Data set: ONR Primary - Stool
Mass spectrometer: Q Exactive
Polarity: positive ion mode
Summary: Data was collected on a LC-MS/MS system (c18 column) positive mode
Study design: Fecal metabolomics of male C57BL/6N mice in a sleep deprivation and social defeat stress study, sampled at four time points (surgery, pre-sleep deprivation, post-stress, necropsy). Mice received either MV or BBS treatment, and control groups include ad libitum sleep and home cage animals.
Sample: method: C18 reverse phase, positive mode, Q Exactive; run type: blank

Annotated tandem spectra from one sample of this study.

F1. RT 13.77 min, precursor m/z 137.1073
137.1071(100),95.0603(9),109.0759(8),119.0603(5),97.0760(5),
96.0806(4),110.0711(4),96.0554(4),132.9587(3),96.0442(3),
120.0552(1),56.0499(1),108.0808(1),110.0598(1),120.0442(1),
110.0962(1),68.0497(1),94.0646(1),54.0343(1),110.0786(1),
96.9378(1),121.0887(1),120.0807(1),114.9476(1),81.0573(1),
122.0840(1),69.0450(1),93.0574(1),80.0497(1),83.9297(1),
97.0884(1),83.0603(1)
Composition C8H13N2+; not identified further. (p = 0.98).
Peaks: m/z 54.0343 C3H4N+; m/z 56.0499 C3H6N+; m/z 68.0497 C4H6N+; m/z 69.0450 C3H5N2+; m/z 80.0497 C5H6N+; m/z 83.0603 C4H7N2+; m/z 94.0646 C6H8N+; m/z 95.0603 C5H7N2+; m/z 96.0806 C6H10N+; m/z 97.0760 C5H9N2+; m/z 108.0808 C7H10N+; m/z 109.0759 C6H9N2+; m/z 110.0962 C7H12N+; m/z 120.0807 C8H10N+; m/z 137.1071 C8H13N2+ precursor

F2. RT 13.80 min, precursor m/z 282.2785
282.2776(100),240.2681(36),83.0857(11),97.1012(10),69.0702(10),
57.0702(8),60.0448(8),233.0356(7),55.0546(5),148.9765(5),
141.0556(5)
Composition C18H36NO+; not identified further. (p = 1.00).
Peaks: m/z 55.0546 C4H7+; m/z 57.0702 C4H9+; m/z 60.0448 C2H6NO+; m/z 69.0702 C5H9+; m/z 83.0857 C6H11+; m/z 97.1012 C7H13+; m/z 240.2681 C16H34N+; m/z 282.2776 C18H36NO+ precursor
Possible structures (probability): N-[(E)-hexadec-2-enyl]acetamide, CCCCCCCCCCCCCC=CCNC(C)=O as [M+H]+ (0.26); N-[(2S,3R)-3-hydroxyhexadecan-2-yl]acetamide, CCCCCCCCCCCCCC(O)C(C)NC(C)=O as [M+H-H2O]+ (0.08); something else (0.66)

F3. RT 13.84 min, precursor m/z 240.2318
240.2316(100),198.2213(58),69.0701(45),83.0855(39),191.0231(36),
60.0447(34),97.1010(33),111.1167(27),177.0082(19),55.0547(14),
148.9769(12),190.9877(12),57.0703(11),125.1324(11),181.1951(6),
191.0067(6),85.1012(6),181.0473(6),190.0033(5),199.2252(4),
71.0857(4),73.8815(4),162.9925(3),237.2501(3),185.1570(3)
Composition C15H30NO+; not identified further. (p = 0.99).
Peaks: m/z 55.0547 C4H7+; m/z 57.0703 C4H9+; m/z 60.0447 C2H6NO+; m/z 69.0701 C5H9+; m/z 71.0857 C5H11+; m/z 83.0855 C6H11+; m/z 85.1012 C6H13+; m/z 97.1010 C7H13+; m/z 111.1167 C8H15+; m/z 125.1324 C9H17+; m/z 181.1951 C13H25+; m/z 198.2213 C13H28N+; m/z 240.2316 C15H30NO+ precursor

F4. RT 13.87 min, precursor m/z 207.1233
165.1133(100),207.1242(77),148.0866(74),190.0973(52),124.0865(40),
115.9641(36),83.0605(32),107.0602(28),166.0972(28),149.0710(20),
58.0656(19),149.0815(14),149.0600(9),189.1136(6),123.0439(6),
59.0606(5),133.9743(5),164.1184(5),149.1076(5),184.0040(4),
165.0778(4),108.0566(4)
Composition C10H15N4O+; not identified further. (p = 1.00).
Peaks: m/z 58.0656 C3H8N+; m/z 59.0606 C2H7N2+; m/z 83.0605 C4H7N2+; m/z 107.0602 C6H7N2+; m/z 124.0865 C6H10N3+; m/z 148.0866 C8H10N3+; m/z 149.0710 C8H9N2O+; m/z 149.0815 C7H9N4+; m/z 149.1076 C9H13N2+; m/z 164.1184 C9H14N3+; m/z 165.0778 C7H9N4O+; m/z 165.1133 C8H13N4+; m/z 166.0972 C8H12N3O+; m/z 189.1136 C10H13N4+; m/z 190.0973 C10H12N3O+; m/z 207.1242 C10H15N4O+ precursor

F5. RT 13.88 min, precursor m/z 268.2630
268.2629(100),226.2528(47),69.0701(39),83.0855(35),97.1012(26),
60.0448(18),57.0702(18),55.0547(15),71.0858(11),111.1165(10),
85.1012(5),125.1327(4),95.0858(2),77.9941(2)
Composition C17H34NO+; not identified further. (p = 1.00).
Peaks: m/z 55.0547 C4H7+; m/z 57.0702 C4H9+; m/z 60.0448 C2H6NO+; m/z 69.0701 C5H9+; m/z 71.0858 C5H11+; m/z 83.0855 C6H11+; m/z 85.1012 C6H13+; m/z 95.0858 C7H11+; m/z 97.1012 C7H13+; m/z 111.1165 C8H15+; m/z 125.1327 C9H17+; m/z 226.2528 C15H32N+; m/z 268.2629 C17H34NO+ precursor
